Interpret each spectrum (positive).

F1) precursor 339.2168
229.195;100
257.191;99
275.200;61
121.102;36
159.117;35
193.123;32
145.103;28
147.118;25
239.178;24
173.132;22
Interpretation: Ion C19H31O5+, likely [M+H]+ of C19H30O5; structure open. Estimated probability 0.98. RT = 4.6 min.
Peak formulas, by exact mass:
- m/z 275.200 C18H27O2+ loss of CH2O2 + H2O
- m/z 257.191 C18H25O+ loss of CH6O4
- m/z 229.195 C17H25+
- m/z 193.123 C12H17O2+
- m/z 173.132 C13H17+
- m/z 159.117 C12H15+
- m/z 147.118 C11H15+
- m/z 121.102 C9H13+

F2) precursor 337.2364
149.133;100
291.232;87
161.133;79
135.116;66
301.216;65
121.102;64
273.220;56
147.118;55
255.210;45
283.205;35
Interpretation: Level 3: related to the [M+H]+ ion of 1-Naphthalenepentanoic acid, decahydro-5-(methoxycarbonyl)-beta,5,8a-trimethyl-2-methylene-, C=C1CCC2C(C)(C(=O)OC)CCCC2(C)C1CCC(C)CC(=O)O, with -CH2 (-14.0157 Da). So [M+H]+ of C20H32O4. The scaffold is a hypothesis. RT = 5.5 min.
Peak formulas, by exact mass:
- m/z 301.216 C20H29O2+ loss of 2 H2O
- m/z 291.232 C19H31O2+ loss of CH2O2
- m/z 283.205 C20H27O+ loss of 3 H2O
- m/z 161.133 C12H17+
- m/z 149.133 C11H17+
- m/z 147.118 C11H15+
- m/z 135.116 C10H15+
- m/z 121.102 C9H13+

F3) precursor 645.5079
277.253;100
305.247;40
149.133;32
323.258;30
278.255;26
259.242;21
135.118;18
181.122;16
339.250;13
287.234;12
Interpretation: Composition C40H69O6+; not identified further. Estimated probability 0.99. RT = 5.8 min.
Peak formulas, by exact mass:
- m/z 323.258 C20H35O3+
- m/z 305.247 C20H33O2+
- m/z 277.253 C19H33O+
- m/z 259.242 C19H31+
- m/z 181.122 C11H17O2+
- m/z 149.133 C11H17+

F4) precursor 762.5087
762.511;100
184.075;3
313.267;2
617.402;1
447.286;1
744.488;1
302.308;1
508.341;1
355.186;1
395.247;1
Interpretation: Formula only (level 4): ion C43H73NO8P+; adduct uncertain. RT = 5.9 min.
Peak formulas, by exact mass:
- m/z 762.511 C43H73NO8P+ (precursor)
- m/z 447.286 C23H44O6P+
- m/z 395.247 C25H33NO3+•
- m/z 184.075 C12H10NO+

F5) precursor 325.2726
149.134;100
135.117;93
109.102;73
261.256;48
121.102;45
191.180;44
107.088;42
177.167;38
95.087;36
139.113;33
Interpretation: Ion C20H37O3+, likely [M+H]+ of C20H36O3; structure open. Estimated probability 0.91. RT = 6.0 min.
Peak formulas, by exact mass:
- m/z 191.180 C14H23+
- m/z 149.134 C11H17+
- m/z 135.117 C10H15+
- m/z 121.102 C9H13+
- m/z 109.102 C8H13+

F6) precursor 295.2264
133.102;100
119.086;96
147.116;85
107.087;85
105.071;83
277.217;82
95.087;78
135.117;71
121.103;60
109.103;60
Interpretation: Level 3: related to the [M+H]+ ion of 11-Hydroxydrim-7-en-6-one, CC1=CC(=O)C2C(C)(C)CCCC2(C)C1CO, with +C3H6O (+58.0419 Da). Likely C18H30O3, observed as [M+H]+. The scaffold is a hypothesis. RT = 6.1 min.
Peak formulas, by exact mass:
- m/z 277.217 C18H29O2+ loss of H2O
- m/z 147.116 C11H15+
- m/z 135.117 C10H15+
- m/z 133.102 C10H13+
- m/z 119.086 C9H11+

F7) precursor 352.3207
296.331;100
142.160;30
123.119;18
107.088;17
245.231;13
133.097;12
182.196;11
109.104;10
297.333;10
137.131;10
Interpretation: Composition C22H42NO2+; not identified further. Estimated probability 0.96. RT = 7.0 min.
Peak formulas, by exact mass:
- m/z 296.331 C20H42N+ loss of C2O2
- m/z 142.160 C9H20N+

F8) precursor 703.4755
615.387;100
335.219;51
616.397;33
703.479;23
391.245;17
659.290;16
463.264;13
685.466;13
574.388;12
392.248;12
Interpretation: Best formula C35H59FN10O4 as [M+H]+; not identified further. RT = 7.5 min.
Peak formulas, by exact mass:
- m/z 685.466 C35H58FN10O3+ loss of H2O
- m/z 616.397 C32H51FN7O4+ loss of C3H9N3
- m/z 615.387 C30H48FN10O3+ loss of C5H12O
- m/z 463.264 C20H33N9O4+•

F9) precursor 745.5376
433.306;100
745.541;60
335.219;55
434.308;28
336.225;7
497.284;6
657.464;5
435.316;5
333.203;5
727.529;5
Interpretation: Best formula C42H65FN10O as [M+H]+; not identified further. RT = 9.8 min.
Peak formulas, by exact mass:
- m/z 745.541 C42H66FN10O+ (precursor)
- m/z 727.529 C42H64FN10+ loss of H2O
- m/z 657.464 C40H58FN6O+ loss of C2H8N4
- m/z 435.316 C29H40FN2+
- m/z 433.306 C26H37N6+
- m/z 335.219 C24H28F+
- m/z 333.203 C24H26F+

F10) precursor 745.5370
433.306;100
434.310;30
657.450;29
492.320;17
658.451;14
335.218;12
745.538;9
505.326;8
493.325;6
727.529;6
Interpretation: Formula only (level 4): C42H65FN10O, [M+H]+. RT = 10.2 min.
Peak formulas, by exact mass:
- m/z 745.538 C42H66FN10O+ (precursor)
- m/z 727.529 C42H64FN10+ loss of H2O
- m/z 657.450 C37H54FN10+ loss of C5H12O
- m/z 492.320 C26H38N9O+
- m/z 433.306 C26H37N6+
- m/z 335.218 C24H28F+

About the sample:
Sample origin: Trachymyrmex septentrionalis fungus garden with fungus
Mass spectrometer: maXis
Sample metadata: extract: dichloromethane-methanol 2:1; strain: JKS1884; material: fungus garden; method: C18 reverse phase, ESI positive, maXis Q-TOF
Study: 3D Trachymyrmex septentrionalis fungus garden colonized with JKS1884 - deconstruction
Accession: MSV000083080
